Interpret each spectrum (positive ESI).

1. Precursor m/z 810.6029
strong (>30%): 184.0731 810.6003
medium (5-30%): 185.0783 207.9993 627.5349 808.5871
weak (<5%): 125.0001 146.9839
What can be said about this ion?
Fragment formulas: 627.5349 C41H71O4+, 184.0731 C5H15NO4P+. Likely formula C46H84NO8P ([M+H]+, ion C46H85NO8P+). Class: Glycerophospholipids. Confidence 0.92. Retention time: 667 s.

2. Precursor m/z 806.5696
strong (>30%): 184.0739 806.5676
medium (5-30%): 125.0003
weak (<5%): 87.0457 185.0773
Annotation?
Level 3: PC 38:6 | C46H80NO8P | [M+H]+. Only the total of carbons and double bonds is known. Retention time: 679 s.

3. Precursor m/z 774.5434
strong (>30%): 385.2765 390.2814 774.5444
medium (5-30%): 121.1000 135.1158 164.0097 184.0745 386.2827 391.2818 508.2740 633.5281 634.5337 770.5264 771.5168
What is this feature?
Fragments: 184.0745 C12H10NO+, 135.1158 C10H15+. Composition C45H77NO7P+; not identified further. Class: Glycerophospholipids. Confidence 0.97. Retention time: 687 s.

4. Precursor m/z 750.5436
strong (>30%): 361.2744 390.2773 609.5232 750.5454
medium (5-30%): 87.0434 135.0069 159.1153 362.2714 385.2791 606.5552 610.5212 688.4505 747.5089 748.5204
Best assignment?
Fragment formulas: 361.2744 C23H37O3+, 159.1153 C12H15+, 87.0434 C4H7O2+. Composition C43H77NO7P+; not identified further. Class: Glycerophospholipids. Confidence 0.99. Retention time: 712 s.

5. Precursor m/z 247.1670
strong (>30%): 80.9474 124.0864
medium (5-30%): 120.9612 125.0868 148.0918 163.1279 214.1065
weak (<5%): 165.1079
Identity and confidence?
Unknown. Retention time: 752 s.

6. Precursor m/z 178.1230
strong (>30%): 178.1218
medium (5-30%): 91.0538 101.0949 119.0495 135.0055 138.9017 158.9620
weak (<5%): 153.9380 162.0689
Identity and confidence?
Assigned ions: 119.0495 C8H7O+, 101.0949 C6H13O+, 91.0538 C7H7+. Composition C11H16NO+; not identified further. Confidence 0.96. Retention time: 813 s.

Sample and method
Sample origin: Mus musculus
MS platform: Bruker impact HD (Q-TOF)
Study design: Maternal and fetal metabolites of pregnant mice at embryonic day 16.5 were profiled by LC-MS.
Time: embryonic day 16.5
Dataset: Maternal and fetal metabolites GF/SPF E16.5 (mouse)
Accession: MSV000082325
